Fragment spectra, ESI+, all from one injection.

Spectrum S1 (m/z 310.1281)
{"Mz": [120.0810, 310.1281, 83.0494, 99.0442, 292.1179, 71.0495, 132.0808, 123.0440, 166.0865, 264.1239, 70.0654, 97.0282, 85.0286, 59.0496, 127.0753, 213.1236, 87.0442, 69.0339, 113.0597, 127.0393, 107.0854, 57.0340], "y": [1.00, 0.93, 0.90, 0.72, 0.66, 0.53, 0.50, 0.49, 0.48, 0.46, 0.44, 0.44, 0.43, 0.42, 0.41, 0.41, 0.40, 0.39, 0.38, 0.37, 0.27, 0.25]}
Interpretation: Ion formula C15H20NO6+; adduct and structure open. Confidence 0.99. RT = 0.5 min.
Peak assignments: m/z 310.1281 precursor; m/z 292.1179 C15H18NO5+; m/z 264.1239 C14H18NO4+; m/z 166.0865 C9H12NO2+; m/z 132.0808 C9H10N+; m/z 127.0753 C7H11O2+; m/z 127.0393 C6H7O3+; m/z 123.0440 C7H7O2+; m/z 120.0810 C8H10N+; m/z 113.0597 C6H9O2+; m/z 107.0854 C8H11+; m/z 99.0442 C5H7O2+; m/z 97.0282 C5H5O2+; m/z 87.0442 C4H7O2+; m/z 85.0286 C4H5O2+; m/z 83.0494 C5H7O+; m/z 71.0495 C4H7O+; m/z 70.0654 C4H8N+; m/z 69.0339 C4H5O+; m/z 59.0496 C3H7O+; m/z 57.0340 C3H5O+

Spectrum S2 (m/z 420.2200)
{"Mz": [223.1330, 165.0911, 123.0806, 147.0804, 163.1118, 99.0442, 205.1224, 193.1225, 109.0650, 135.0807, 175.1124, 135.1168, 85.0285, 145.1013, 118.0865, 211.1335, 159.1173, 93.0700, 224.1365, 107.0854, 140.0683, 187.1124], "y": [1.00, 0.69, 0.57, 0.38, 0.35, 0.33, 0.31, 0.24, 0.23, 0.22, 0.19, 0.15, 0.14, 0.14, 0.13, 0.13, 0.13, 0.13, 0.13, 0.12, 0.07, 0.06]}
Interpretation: Likely formula C19H30O9 ([M+NH4]+, ion C19H34NO9+). Confidence 0.93. RT = 0.7 min.
Peak assignments: m/z 223.1330 C13H19O3+; m/z 211.1335 C12H19O3+; m/z 205.1224 C13H17O2+; m/z 193.1225 C12H17O2+; m/z 187.1124 C13H15O+; m/z 175.1124 C12H15O+; m/z 165.0911 C10H13O2+; m/z 163.1118 C11H15O+; m/z 159.1173 C12H15+; m/z 147.0804 C10H11O+; m/z 145.1013 C11H13+; m/z 135.1168 C10H15+; m/z 109.0650 C7H9O+; m/z 107.0854 C8H11+; m/z 99.0442 C5H7O2+; m/z 93.0700 C7H9+; m/z 85.0285 C4H5O2+

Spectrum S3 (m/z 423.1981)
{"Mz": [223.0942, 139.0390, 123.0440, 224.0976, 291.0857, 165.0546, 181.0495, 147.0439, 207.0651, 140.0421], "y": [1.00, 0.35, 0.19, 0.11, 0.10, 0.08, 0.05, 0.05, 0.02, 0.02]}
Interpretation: Ion formula C20H32NaO8+; adduct and structure open. Confidence 0.95. RT = 1.5 min.
Peak assignments: m/z 223.0942 C10H16NaO4+; m/z 181.0495 C9H9O4+; m/z 165.0546 C9H9O3+; m/z 147.0439 C9H7O2+; m/z 139.0390 C7H7O3+; m/z 123.0440 C7H7O2+

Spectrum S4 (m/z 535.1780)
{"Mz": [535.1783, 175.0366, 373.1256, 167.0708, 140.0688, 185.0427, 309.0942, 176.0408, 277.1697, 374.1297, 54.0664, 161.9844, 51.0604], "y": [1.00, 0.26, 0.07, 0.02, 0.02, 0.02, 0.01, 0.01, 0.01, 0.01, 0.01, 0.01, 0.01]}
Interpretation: Ion formula C24H32NaO12+; adduct and structure open. Confidence 0.91. RT = 1.1 min.
Peak assignments: m/z 535.1783 precursor; m/z 373.1256 C18H22NaO7+; m/z 309.0942 C13H18NaO7+; m/z 185.0427 C6H10NaO5+; m/z 175.0366 C8H8NaO3+; m/z 167.0708 C9H11O3+

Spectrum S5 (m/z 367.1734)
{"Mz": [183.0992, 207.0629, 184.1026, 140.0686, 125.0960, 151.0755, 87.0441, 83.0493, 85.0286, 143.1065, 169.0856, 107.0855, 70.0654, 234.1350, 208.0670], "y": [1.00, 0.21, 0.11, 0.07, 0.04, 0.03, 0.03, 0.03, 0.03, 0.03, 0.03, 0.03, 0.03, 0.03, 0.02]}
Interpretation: No annotation. RT = 0.9 min

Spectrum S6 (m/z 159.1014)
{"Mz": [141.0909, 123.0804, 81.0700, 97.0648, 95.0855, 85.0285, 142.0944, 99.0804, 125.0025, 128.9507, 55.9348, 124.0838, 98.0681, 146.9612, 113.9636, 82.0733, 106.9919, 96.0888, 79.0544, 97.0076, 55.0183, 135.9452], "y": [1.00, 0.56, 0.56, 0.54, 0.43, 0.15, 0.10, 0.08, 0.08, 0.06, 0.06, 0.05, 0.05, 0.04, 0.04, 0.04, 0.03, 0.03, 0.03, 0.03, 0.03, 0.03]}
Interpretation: Likely formula C8H14O3 ([M+H]+, ion C8H15O3+). Confidence 0.95. RT = 1.3 min.
Peak assignments: m/z 141.0909 C8H13O2+; m/z 99.0804 C6H11O+; m/z 97.0648 C6H9O+; m/z 95.0855 C7H11+; m/z 85.0285 C4H5O2+; m/z 81.0700 C6H9+

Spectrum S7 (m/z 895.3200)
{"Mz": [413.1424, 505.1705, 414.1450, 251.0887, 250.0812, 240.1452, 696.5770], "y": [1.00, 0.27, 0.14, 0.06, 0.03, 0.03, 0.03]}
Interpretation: No annotation. RT = 0.8 min

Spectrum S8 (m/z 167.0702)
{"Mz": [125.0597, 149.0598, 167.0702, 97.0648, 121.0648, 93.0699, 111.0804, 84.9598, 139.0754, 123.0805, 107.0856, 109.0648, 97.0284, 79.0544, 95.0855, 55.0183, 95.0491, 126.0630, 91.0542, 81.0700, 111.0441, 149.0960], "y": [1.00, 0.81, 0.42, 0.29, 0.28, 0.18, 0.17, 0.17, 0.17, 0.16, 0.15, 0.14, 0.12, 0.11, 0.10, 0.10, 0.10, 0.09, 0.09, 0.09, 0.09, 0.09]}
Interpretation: Ion formula C9H11O3+; adduct and structure open. Confidence 1.00. RT = 0.9 min.
Peak assignments: m/z 167.0702 precursor; m/z 149.0598 C9H9O2+; m/z 139.0754 C8H11O2+; m/z 125.0597 C7H9O2+; m/z 121.0648 C8H9O+; m/z 111.0804 C7H11O+; m/z 111.0441 C6H7O2+; m/z 109.0648 C7H9O+; m/z 97.0648 C6H9O+; m/z 97.0284 C5H5O2+; m/z 95.0855 C7H11+; m/z 95.0491 C6H7O+; m/z 93.0699 C7H9+; m/z 91.0542 C7H7+; m/z 81.0700 C6H9+; m/z 79.0544 C6H7+; m/z 55.0183 C3H3O+

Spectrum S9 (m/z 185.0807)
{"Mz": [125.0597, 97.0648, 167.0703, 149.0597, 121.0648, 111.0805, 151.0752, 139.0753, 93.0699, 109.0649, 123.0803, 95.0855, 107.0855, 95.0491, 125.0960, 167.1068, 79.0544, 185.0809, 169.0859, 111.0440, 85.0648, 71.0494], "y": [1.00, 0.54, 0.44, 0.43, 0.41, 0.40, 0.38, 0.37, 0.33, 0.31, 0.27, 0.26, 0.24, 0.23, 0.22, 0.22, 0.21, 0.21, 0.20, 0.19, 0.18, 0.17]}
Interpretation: Likely formula C9H12O4 ([M+H]+, ion C9H13O4+). Confidence 0.84. RT = 1.0 min.
Peak assignments: m/z 185.0809 precursor; m/z 167.0703 C9H11O3+; m/z 149.0597 C9H9O2+; m/z 139.0753 C8H11O2+; m/z 125.0597 C7H9O2+; m/z 121.0648 C8H9O+; m/z 111.0805 C7H11O+; m/z 111.0440 C6H7O2+; m/z 109.0649 C7H9O+; m/z 107.0855 C8H11+; m/z 97.0648 C6H9O+; m/z 95.0855 C7H11+; m/z 95.0491 C6H7O+; m/z 93.0699 C7H9+; m/z 85.0648 C5H9O+; m/z 79.0544 C6H7+; m/z 71.0494 C4H7O+

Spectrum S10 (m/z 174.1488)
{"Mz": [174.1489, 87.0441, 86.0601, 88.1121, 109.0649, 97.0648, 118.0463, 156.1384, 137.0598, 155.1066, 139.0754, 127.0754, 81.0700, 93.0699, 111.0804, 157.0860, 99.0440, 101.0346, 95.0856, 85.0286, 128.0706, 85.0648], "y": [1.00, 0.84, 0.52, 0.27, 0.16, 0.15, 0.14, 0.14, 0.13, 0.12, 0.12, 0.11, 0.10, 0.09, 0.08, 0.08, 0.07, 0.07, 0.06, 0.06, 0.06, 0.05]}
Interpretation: Likely formula C9H19NO2 ([M+H]+, ion C9H20NO2+). Confidence 0.99. RT = 0.9 min.
Peak assignments: m/z 174.1489 precursor; m/z 156.1384 C9H18NO+; m/z 111.0804 C7H11O+; m/z 97.0648 C6H9O+; m/z 95.0856 C7H11+; m/z 93.0699 C7H9+; m/z 88.1121 C5H14N+; m/z 87.0441 C4H7O2+; m/z 86.0601 C4H8NO+; m/z 85.0648 C5H9O+; m/z 85.0286 C4H5O2+; m/z 81.0700 C6H9+
Ranked candidates for C9H19NO2 [M+H]+: 4-(pentylamino)butanoic acid, CCCCCNCCCC(=O)O (0.37); 4-(3-methylbutylamino)butanoic acid, CC(C)CCNCCCC(=O)O (0.05); 4-(2-methylbutylamino)butanoic acid, CCC(C)CNCCCC(=O)O (0.04); something else (0.54)

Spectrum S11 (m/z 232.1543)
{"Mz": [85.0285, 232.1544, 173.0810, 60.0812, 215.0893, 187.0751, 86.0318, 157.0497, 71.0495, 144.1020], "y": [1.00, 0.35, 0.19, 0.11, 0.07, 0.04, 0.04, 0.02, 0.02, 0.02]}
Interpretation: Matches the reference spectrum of CAR 4:0: C11H21NO4, ion [M+H]+. Branching and the place of the chain on the backbone are not determined. RT = 0.6 min.
Peak assignments: m/z 232.1544 precursor; m/z 173.0810 C8H13O4+; m/z 144.1020 C7H14NO2+; m/z 85.0285 C4H5O2+; m/z 71.0495 C4H7O+; m/z 60.0812 C3H10N+

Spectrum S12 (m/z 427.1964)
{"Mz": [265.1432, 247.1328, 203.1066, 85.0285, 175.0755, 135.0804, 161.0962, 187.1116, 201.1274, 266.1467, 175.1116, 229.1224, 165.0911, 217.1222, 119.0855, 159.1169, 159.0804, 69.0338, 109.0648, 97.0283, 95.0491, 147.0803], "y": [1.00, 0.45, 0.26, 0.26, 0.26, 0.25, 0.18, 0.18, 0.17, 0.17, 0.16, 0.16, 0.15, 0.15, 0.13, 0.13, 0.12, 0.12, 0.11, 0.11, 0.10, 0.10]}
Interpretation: Likely formula C21H30O9 ([M+H]+, ion C21H31O9+). Confidence 0.95. RT = 1.4 min.
Peak assignments: m/z 265.1432 C15H21O4+; m/z 247.1328 C15H19O3+; m/z 229.1224 C15H17O2+; m/z 217.1222 C14H17O2+; m/z 203.1066 C13H15O2+; m/z 201.1274 C14H17O+; m/z 187.1116 C13H15O+; m/z 175.1116 C12H15O+; m/z 175.0755 C11H11O2+; m/z 165.0911 C10H13O2+; m/z 161.0962 C11H13O+; m/z 159.1169 C12H15+; m/z 159.0804 C11H11O+; m/z 147.0803 C10H11O+; m/z 119.0855 C9H11+; m/z 109.0648 C7H9O+; m/z 97.0283 C5H5O2+; m/z 95.0491 C6H7O+; m/z 85.0285 C4H5O2+; m/z 69.0338 C4H5O+

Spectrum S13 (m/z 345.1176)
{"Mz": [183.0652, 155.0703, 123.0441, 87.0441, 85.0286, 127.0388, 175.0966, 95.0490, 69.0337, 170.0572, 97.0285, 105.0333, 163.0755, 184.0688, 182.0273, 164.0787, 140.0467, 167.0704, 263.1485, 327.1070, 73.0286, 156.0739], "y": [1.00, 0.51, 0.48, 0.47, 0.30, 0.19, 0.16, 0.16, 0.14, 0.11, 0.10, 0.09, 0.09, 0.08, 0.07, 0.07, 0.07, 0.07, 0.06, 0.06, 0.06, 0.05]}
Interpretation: Likely formula C15H20O9 ([M+H]+, ion C15H21O9+). Confidence 0.97. RT = 1.3 min.
Peak assignments: m/z 327.1070 C15H19O8+; m/z 183.0652 C9H11O4+; m/z 175.0966 C8H15O4+; m/z 170.0572 C8H10O4+•; m/z 167.0704 C9H11O3+; m/z 163.0755 C10H11O2+; m/z 155.0703 C8H11O3+; m/z 127.0388 C6H7O3+; m/z 123.0441 C7H7O2+; m/z 105.0333 C7H5O+; m/z 97.0285 C5H5O2+; m/z 95.0490 C6H7O+; m/z 87.0441 C4H7O2+; m/z 85.0286 C4H5O2+; m/z 73.0286 C3H5O2+; m/z 69.0337 C4H5O+

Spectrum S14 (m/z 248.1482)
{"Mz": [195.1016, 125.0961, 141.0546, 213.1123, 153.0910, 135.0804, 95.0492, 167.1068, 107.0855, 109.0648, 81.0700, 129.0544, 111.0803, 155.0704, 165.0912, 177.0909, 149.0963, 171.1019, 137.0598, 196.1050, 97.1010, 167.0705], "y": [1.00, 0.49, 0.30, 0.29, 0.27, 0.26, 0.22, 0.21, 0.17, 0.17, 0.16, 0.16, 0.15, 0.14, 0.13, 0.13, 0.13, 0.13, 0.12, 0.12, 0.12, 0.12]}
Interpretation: Likely formula C11H18O5 ([M+NH4]+, ion C11H22NO5+). Confidence 0.98. RT = 1.2 min.
Peak assignments: m/z 213.1123 C11H17O4+; m/z 195.1016 C11H15O3+; m/z 177.0909 C11H13O2+; m/z 171.1019 C9H15O3+; m/z 167.1068 C10H15O2+; m/z 167.0705 C9H11O3+; m/z 165.0912 C10H13O2+; m/z 155.0704 C8H11O3+; m/z 153.0910 C9H13O2+; m/z 137.0598 C8H9O2+; m/z 129.0544 C6H9O3+; m/z 111.0803 C7H11O+; m/z 109.0648 C7H9O+; m/z 107.0855 C8H11+; m/z 97.1010 C7H13+; m/z 95.0492 C6H7O+; m/z 81.0700 C6H9+

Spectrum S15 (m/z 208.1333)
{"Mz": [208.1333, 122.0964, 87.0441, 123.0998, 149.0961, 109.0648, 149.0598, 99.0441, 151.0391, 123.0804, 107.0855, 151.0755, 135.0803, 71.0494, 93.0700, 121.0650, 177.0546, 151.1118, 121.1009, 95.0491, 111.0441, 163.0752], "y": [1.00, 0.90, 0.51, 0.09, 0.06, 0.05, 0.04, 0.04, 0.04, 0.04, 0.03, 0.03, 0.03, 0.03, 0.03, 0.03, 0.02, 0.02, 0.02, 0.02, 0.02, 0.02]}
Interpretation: Ion formula C12H18NO2+; adduct and structure open. Confidence 0.99. RT = 0.8 min.
Peak assignments: m/z 208.1333 precursor; m/z 149.0598 C9H9O2+; m/z 122.0964 C8H12N+; m/z 109.0648 C7H9O+; m/z 99.0441 C5H7O2+; m/z 87.0441 C4H7O2+

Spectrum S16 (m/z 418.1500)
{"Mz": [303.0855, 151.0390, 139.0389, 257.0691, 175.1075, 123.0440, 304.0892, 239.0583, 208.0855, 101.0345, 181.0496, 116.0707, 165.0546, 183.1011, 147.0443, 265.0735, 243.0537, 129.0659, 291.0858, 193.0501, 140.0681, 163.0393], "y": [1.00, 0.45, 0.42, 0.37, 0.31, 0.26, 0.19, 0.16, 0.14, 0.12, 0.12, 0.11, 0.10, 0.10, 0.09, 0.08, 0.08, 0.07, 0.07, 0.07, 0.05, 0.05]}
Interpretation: Likely formula C21H23NO8 ([M+H]+, ion C21H24NO8+). Likely class: Flavonoids. Confidence 0.92. RT = 1.4 min.
Peak assignments: m/z 303.0855 C16H15O6+; m/z 291.0858 C15H15O6+; m/z 257.0691 C14H11NO4+•; m/z 239.0583 C14H9NO3+•; m/z 193.0501 C10H9O4+; m/z 183.1011 C10H15O3+; m/z 181.0496 C9H9O4+; m/z 165.0546 C9H9O3+; m/z 163.0393 C9H7O3+; m/z 151.0390 C8H7O3+; m/z 147.0443 C9H7O2+; m/z 139.0389 C7H7O3+; m/z 123.0440 C7H7O2+; m/z 116.0707 C5H10NO2+
Ranked candidates for C21H23NO8 [M+H]+: O=C(O)C1CCCN1Cc1c(O)cc(O)c2c1OC(c1ccc(O)c(O)c1)C(O)C2 (in silico) (0.17); something else (0.83)

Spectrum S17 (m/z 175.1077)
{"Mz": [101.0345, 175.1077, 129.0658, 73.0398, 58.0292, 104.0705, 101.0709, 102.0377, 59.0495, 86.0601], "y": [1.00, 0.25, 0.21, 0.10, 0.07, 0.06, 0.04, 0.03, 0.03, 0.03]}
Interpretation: Tentative composition C7H15N2O3+. Confidence 0.86. RT = 1.4 min.
Peak assignments: m/z 175.1077 precursor; m/z 129.0658 C5H9N2O2+; m/z 104.0705 C4H10NO2+; m/z 101.0709 C4H9N2O+; m/z 101.0345 C3H5N2O2+; m/z 73.0398 C2H5N2O+; m/z 58.0292 C2H4NO+

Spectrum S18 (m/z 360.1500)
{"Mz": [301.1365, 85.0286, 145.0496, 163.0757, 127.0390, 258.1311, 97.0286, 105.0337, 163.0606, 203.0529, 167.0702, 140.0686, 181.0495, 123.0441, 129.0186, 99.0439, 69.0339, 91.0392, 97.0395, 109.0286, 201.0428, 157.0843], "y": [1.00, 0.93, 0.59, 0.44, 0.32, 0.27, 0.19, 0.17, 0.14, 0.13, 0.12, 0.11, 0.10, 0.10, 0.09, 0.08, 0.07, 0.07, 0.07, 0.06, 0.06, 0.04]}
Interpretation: Ion formula C12H26NO11+; adduct and structure open. Confidence 1.00. RT = 0.6 min.
Peak assignments: m/z 181.0495 C9H9O4+; m/z 167.0702 C9H11O3+; m/z 163.0757 C10H11O2+; m/z 163.0606 C6H11O5+; m/z 145.0496 C6H9O4+; m/z 129.0186 C5H5O4+; m/z 127.0390 C6H7O3+; m/z 123.0441 C7H7O2+; m/z 109.0286 C6H5O2+; m/z 105.0337 C7H5O+; m/z 99.0439 C5H7O2+; m/z 97.0286 C5H5O2+; m/z 91.0392 C3H7O3+; m/z 85.0286 C4H5O2+; m/z 69.0339 C4H5O+

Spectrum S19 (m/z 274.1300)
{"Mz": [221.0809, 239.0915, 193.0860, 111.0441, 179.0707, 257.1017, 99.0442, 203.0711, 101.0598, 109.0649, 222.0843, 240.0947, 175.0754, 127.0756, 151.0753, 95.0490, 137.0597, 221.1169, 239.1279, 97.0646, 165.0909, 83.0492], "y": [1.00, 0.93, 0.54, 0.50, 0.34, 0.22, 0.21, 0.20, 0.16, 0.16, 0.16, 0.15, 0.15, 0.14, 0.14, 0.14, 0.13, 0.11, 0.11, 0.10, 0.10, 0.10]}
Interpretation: Likely formula C12H16O6 ([M+NH4]+, ion C12H20NO6+). Confidence 0.98. RT = 1.1 min.
Peak assignments: m/z 257.1017 C12H17O6+; m/z 239.0915 C12H15O5+; m/z 221.0809 C12H13O4+; m/z 203.0711 C12H11O3+; m/z 193.0860 C11H13O3+; m/z 179.0707 C10H11O3+; m/z 175.0754 C11H11O2+; m/z 165.0909 C10H13O2+; m/z 151.0753 C9H11O2+; m/z 137.0597 C8H9O2+; m/z 127.0756 C7H11O2+; m/z 111.0441 C6H7O2+; m/z 109.0649 C7H9O+; m/z 101.0598 C5H9O2+; m/z 99.0442 C5H7O2+; m/z 97.0646 C6H9O+; m/z 95.0490 C6H7O+; m/z 83.0492 C5H7O+

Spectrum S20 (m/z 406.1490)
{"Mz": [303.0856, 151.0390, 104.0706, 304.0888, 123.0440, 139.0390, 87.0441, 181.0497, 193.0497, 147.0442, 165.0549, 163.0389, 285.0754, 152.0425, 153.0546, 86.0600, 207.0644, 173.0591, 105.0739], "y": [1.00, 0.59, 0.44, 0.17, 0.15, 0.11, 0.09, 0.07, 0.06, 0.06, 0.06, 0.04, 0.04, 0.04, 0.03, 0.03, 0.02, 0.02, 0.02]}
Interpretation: Likely formula C20H23NO8 ([M+H]+, ion C20H24NO8+). Likely class: Flavonoids. Confidence 0.95. RT = 1.3 min.
Peak assignments: m/z 303.0856 C16H15O6+; m/z 285.0754 C16H13O5+; m/z 193.0497 C10H9O4+; m/z 181.0497 C9H9O4+; m/z 165.0549 C9H9O3+; m/z 163.0389 C9H7O3+; m/z 151.0390 C8H7O3+; m/z 147.0442 C9H7O2+; m/z 139.0390 C7H7O3+; m/z 123.0440 C7H7O2+; m/z 104.0706 C4H10NO2+; m/z 87.0441 C4H7O2+
Ranked candidates for C20H23NO8 [M+H]+: O=C(O)CCCNCc1c(O)cc(O)c2c1OC(c1ccc(O)c(O)c1)C(O)C2 (in silico) (0.20); something else (0.80)

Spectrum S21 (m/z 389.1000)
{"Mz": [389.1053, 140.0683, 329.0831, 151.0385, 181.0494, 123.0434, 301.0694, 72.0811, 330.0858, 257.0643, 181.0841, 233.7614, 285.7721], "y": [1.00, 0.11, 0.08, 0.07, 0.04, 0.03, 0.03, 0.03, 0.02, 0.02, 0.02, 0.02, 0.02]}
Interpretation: No confident match or formula. RT = 1.1 min

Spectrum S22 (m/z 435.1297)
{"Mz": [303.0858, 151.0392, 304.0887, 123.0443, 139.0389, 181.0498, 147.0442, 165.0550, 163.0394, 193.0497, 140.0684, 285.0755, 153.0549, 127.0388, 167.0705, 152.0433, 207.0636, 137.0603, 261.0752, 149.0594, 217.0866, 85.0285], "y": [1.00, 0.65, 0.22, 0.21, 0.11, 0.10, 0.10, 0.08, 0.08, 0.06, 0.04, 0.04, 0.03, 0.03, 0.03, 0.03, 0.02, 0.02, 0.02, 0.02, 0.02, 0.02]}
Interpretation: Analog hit: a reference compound | OCC1OC(Oc2cc(O)c3c(c2)OC(c2ccc(O)c(O)c2)C(O)C3)C(O)C1O | [M+H]+ | delta +12.0000 | +C. Ion C21H23O10+, neutral C21H22O10. The formula is firmer than the structure. RT = 0.7 min.
Peak assignments: m/z 303.0858 C16H15O6+; m/z 285.0755 C16H13O5+; m/z 193.0497 C10H9O4+; m/z 181.0498 C9H9O4+; m/z 167.0705 C9H11O3+; m/z 165.0550 C9H9O3+; m/z 163.0394 C9H7O3+; m/z 153.0549 C8H9O3+; m/z 151.0392 C8H7O3+; m/z 149.0594 C9H9O2+; m/z 147.0442 C9H7O2+; m/z 139.0389 C7H7O3+; m/z 137.0603 C8H9O2+; m/z 127.0388 C6H7O3+; m/z 123.0443 C7H7O2+

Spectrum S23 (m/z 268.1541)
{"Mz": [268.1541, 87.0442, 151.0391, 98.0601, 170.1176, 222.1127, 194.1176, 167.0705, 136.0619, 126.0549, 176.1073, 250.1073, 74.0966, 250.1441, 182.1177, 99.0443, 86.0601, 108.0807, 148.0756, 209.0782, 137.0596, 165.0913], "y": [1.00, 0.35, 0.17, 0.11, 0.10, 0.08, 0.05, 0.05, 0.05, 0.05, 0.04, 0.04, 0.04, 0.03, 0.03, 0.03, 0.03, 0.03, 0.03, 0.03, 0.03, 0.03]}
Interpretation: Ion formula C14H22NO4+; adduct and structure open. Confidence 0.96. RT = 0.6 min.
Peak assignments: m/z 268.1541 precursor; m/z 250.1441 C14H20NO3+; m/z 222.1127 C12H16NO3+; m/z 194.1176 C11H16NO2+; m/z 182.1177 C10H16NO2+; m/z 176.1073 C11H14NO+; m/z 170.1176 C9H16NO2+; m/z 167.0705 C9H11O3+; m/z 165.0913 C10H13O2+; m/z 151.0391 C8H7O3+; m/z 148.0756 C9H10NO+; m/z 137.0596 C8H9O2+; m/z 126.0549 C6H8NO2+; m/z 108.0807 C7H10N+; m/z 99.0443 C5H7O2+; m/z 98.0601 C5H8NO+; m/z 87.0442 C4H7O2+; m/z 86.0601 C4H8NO+; m/z 74.0966 C4H12N+

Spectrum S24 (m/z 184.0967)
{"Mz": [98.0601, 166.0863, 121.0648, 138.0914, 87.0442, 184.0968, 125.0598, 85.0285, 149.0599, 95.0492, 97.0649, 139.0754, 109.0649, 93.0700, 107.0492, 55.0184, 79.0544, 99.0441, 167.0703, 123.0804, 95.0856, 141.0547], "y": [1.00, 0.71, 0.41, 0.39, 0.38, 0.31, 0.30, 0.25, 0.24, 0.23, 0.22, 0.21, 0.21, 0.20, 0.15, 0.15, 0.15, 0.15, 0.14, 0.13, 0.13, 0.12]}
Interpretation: Ion formula C9H14NO3+; adduct and structure open. Confidence 1.00. RT = 0.7 min.
Peak assignments: m/z 184.0968 precursor; m/z 167.0703 C9H11O3+; m/z 166.0863 C9H12NO2+; m/z 149.0599 C9H9O2+; m/z 141.0547 C7H9O3+; m/z 139.0754 C8H11O2+; m/z 138.0914 C8H12NO+; m/z 125.0598 C7H9O2+; m/z 121.0648 C8H9O+; m/z 109.0649 C7H9O+; m/z 107.0492 C7H7O+; m/z 99.0441 C5H7O2+; m/z 98.0601 C5H8NO+; m/z 97.0649 C6H9O+; m/z 95.0856 C7H11+; m/z 95.0492 C6H7O+; m/z 93.0700 C7H9+; m/z 87.0442 C4H7O2+; m/z 85.0285 C4H5O2+; m/z 79.0544 C6H7+; m/z 55.0184 C3H3O+

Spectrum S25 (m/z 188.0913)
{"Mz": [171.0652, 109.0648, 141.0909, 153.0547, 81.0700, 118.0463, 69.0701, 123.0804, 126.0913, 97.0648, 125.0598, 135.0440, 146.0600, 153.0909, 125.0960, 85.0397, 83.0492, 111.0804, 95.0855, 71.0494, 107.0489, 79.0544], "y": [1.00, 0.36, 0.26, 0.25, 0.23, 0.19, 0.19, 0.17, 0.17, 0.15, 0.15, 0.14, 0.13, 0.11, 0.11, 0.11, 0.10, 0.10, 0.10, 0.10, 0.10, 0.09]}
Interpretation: Likely formula C8H10O4 ([M+NH4]+, ion C8H14NO4+). Confidence 0.96. RT = 0.9 min.
Peak assignments: m/z 171.0652 C8H11O4+; m/z 153.0547 C8H9O3+; m/z 135.0440 C8H7O2+; m/z 125.0598 C7H9O2+; m/z 111.0804 C7H11O+; m/z 109.0648 C7H9O+; m/z 107.0489 C7H7O+; m/z 97.0648 C6H9O+; m/z 95.0855 C7H11+; m/z 83.0492 C5H7O+; m/z 81.0700 C6H9+; m/z 79.0544 C6H7+; m/z 71.0494 C4H7O+; m/z 69.0701 C5H9+

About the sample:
Organism: Homo sapiens
Instrument: Q Exactive
Run details: method: C18 reverse phase, positive ESI, Q Exactive; time: day 5; material: oral cavity swab; extract: ethanol-water (9:1)
MassIVE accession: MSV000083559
